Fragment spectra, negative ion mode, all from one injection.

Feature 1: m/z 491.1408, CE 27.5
strong (>30%): 152.011 [C7H4O4-•] 167.035 [C8H7O4-]
medium (5-30%): 89.024 [C3H5O3-] 108.022 [C6H4O2-•] 123.045 [C7H7O2-] 149.046 [C5H9O5-] 491.139 [C20H27O14- (precursor)]
weak (<5%): 168.038
Identity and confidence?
Likely formula C20H28O14 ([M-H]-, ion C20H27O14-). Estimated probability 0.97.

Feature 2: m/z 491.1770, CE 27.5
strong (>30%): 59.014 [C2H3O2-] 61.988 71.014 [C3H3O2-] 85.029 [C4H5O2-] 89.024 [C3H5O3-] 101.025 [C4H5O3-] 113.024 [C5H5O3-] 119.035 [C4H7O4-] 161.046 [C6H9O5-] 178.999 179.057 [C6H11O6-] 221.066 [C8H13O7-] 251.056 [C12H11O6-] 329.124 [C15H21O8- (loss of C6H10O5)] 491.178 [C21H31O13- (precursor)]
medium (5-30%): 79.957 87.009 [C3H3O3-] 88.988 [C2HO4-] 134.038 [C8H6O2-•] 149.061 [C9H9O2-] 151.004 281.068 [C13H13O7-]
Identity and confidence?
Composition C21H31O13-; not identified further. Likely class: Organooxygen compounds. Estimated probability 1.00.

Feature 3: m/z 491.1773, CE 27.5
strong (>30%): 57.035 [C3H5O-] 59.014 [C2H3O2-] 61.988 99.045 [C5H7O2-] 125.024 [C6H5O3-]
medium (5-30%): 71.014 [C3H3O2-] 73.029 [C3H5O2-] 75.009 [C2H3O3-] 101.024 [C4H5O3-]
weak (<5%): 81.034 113.024 161.045
Best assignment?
Composition C21H31O13-; not identified further. Estimated probability 0.97.

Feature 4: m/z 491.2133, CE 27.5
strong (>30%): 87.009 [C3H3O3-]
medium (5-30%): 59.014 [C2H3O2-]
Identity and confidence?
Composition C22H35O12-; not identified further. Estimated probability 0.92.

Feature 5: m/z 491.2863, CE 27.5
strong (>30%): 491.286 [C24H43O10- (precursor)]
medium (5-30%): 59.014 [C2H3O2-] 61.988 71.014 [C3H3O2-] 89.025 [C3H5O3-] 101.024 [C4H5O3-] 113.025 [C5H5O3-] 293.212 [C18H29O3- (loss of C6H14O7)] 329.233 [C18H33O5- (loss of C6H10O5)]
weak (<5%): 57.034 [C3H5O-] 72.993 [C2HO3-] 73.029 [C3H5O2-] 85.030 [C4H5O2-] 87.009 [C3H3O3-] 119.035 [C4H7O4-] 128.035 139.113 [C9H15O-] 171.103 [C9H15O3-] 211.134 [C12H19O3-] 229.144 [C12H21O4-] 311.223 [C18H31O4- (loss of C6H12O6)] 379.083
Annotation?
Composition C24H43O10-; not identified further. Likely class: Fatty Acyls. Estimated probability 1.00.

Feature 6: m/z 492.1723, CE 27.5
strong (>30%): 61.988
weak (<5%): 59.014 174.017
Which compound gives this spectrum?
Level 4: C20H30NO13-.

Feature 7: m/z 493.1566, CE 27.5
strong (>30%): 57.035 [C3H5O-] 59.014 [C2H3O2-] 99.045 [C5H7O2-] 125.025 [C6H5O3-]
medium (5-30%): 61.988 71.014 [C3H3O2-] 73.029 [C3H5O2-] 87.009 [C3H3O3-] 88.988 [C2HO4-] 89.024 [C3H5O3-] 101.024 [C4H5O3-] 113.024 [C5H5O3-]
weak (<5%): 79.957 81.035 96.960 305.124
What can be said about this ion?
Composition C20H29O14-; not identified further. Estimated probability 0.99.

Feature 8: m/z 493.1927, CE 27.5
strong (>30%): 57.034 [C3H5O-] 59.014 [C2H3O2-] 99.045 [C5H7O2-] 125.024 [C6H5O3-]
medium (5-30%): 61.988 71.014 [C3H3O2-] 101.024 [C4H5O3-] 174.016
weak (<5%): 349.185
Which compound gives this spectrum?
Composition C21H33O13-; not identified further. Estimated probability 0.99.

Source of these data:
Source given for the study: Allium macrostemon
MS platform: Q Exactive
Data set: Reference metabolome of Allium macrostemon, several tissues, redundant spectra removed
